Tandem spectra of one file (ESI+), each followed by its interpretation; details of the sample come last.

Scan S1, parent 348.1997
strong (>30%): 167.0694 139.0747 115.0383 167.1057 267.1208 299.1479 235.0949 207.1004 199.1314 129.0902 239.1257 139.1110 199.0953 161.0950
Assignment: C16H30NO7+; most likely C16H26O7 as [M+NH4]+. No structure assigned. Eluted at 7.8 min.
Fragment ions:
- 299.1479 = C15H23O6+ (loss of CH7NO)
- 267.1208 = C14H19O5+ (loss of C2H11NO2)
- 239.1257 = C13H19O4+
- 235.0949 = C13H15O4+
- 199.1314 = C11H19O3+
- 199.0953 = C10H15O4+
- 167.1057 = C10H15O2+
- 167.0694 = C9H11O3+
- 161.0950 = C11H13O+
- 139.1110 = C9H15O+
- 139.0747 = C8H11O2+
- 129.0902 = C7H13O2+
- 115.0383 = C5H7O3+

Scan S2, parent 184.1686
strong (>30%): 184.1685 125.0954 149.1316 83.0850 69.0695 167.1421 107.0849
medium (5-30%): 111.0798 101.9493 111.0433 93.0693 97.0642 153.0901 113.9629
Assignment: Composition C11H22NO+; not identified further. Eluted at 7.8 min.
Ranked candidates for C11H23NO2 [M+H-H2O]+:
- 3-hydroxyundecanamide, CCCCCCCCC(O)CC(N)=O 0.23
- not listed 0.77
Fragment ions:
- 184.1685 = C11H22NO+ precursor
- 167.1421 = C11H19O+ (loss of NH3)
- 149.1316 = C11H17+ (loss of H2O + NH3)
- 125.0954 = C8H13O+ (loss of C3H9N)
- 111.0798 = C7H11O+ (loss of C4H11N)
- 107.0849 = C8H11+ (loss of C3H11NO)
- 97.0642 = C6H9O+ (loss of C5H13N)
- 93.0693 = C7H9+ (loss of C4H13NO)
- 83.0850 = C6H11+
- 69.0695 = C5H9+

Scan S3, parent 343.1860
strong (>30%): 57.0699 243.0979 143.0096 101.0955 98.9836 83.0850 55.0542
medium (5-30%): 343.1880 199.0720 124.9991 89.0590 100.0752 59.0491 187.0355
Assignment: C14H32O7P+; most likely C14H31O7P as [M+H]+. No structure assigned. Class: Organic phosphoric acids and derivatives. Eluted at 7.8 min.
Ranked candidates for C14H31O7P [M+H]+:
- bis(2-butoxyethyl) 2-hydroxyethyl phosphate, CCCCOCCOP(=O)(OCCO)OCCOCCCC 0.30
- CCCCOCCOCCOP(=O)(O)OCCOCCCC (in silico) 0.11
- not listed 0.59
Fragment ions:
- 343.1880 = C14H32O7P+ precursor
- 243.0979 = C8H20O6P+
- 199.0720 = C6H16O5P+
- 187.0355 = C4H12O6P+
- 143.0096 = C2H8O5P+
- 124.9991 = C2H6O4P+
- 101.0955 = C6H13O+
- 98.9836 = H4O4P+
- 89.0590 = C4H9O2+
- 83.0850 = C6H11+
- 59.0491 = C3H7O+
- 57.0699 = C4H9+
- 55.0542 = C4H7+

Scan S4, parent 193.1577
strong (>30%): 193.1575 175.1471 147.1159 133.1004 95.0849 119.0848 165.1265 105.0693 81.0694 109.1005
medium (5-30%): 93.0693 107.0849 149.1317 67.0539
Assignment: Composition C13H21O+; not identified further. May be an in-source fragment. Eluted at 7.7 min.
Fragment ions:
- 193.1575 = C13H21O+ precursor
- 175.1471 = C13H19+ (loss of H2O)
- 165.1265 = C11H17O+ (loss of C2H4)
- 149.1317 = C11H17+ (loss of C2H4O)
- 147.1159 = C11H15+ (loss of C2H6O)
- 133.1004 = C10H13+ (loss of C3H8O)
- 119.0848 = C9H11+ (loss of C4H10O)
- 109.1005 = C8H13+ (loss of C5H8O)
- 107.0849 = C8H11+ (loss of C5H10O)
- 105.0693 = C8H9+ (loss of C5H12O)
- 95.0849 = C7H11+ (loss of C6H10O)
- 93.0693 = C7H9+
- 81.0694 = C6H9+
- 67.0539 = C5H7+

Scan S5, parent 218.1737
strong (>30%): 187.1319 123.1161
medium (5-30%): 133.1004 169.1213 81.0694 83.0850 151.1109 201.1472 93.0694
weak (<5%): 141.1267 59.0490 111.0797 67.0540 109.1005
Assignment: Composition C11H24NO3+; not identified further. Class: Fatty Acyls. Eluted at 7.7 min.
Fragment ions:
- 201.1472 = C11H21O3+ (loss of NH3)
- 187.1319 = C10H19O3+ (loss of CH5N)
- 169.1213 = C10H17O2+ (loss of CH7NO)
- 151.1109 = C10H15O+ (loss of CH9NO2)
- 141.1267 = C9H17O+ (loss of C2H7NO2)
- 133.1004 = C10H13+ (loss of CH11NO3)
- 123.1161 = C9H15+ (loss of C2H9NO3)
- 93.0694 = C7H9+
- 83.0850 = C6H11+
- 81.0694 = C6H9+

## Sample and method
Listed for the study as a whole: environmental samples, Synechococcus
Mass spectrometer: Q Exactive Plus
Preparation in this study: Solid-phase extraction (PPL) of marine DOM; reversed-phase LC-MS/MS, positive mode, Q Exactive Plus.
Method: positive mode MS2, Q Exactive Plus
Material: marine dissolved organic matter
Study: DOM Inter-Laboratory-LCMS-2021-Lab030
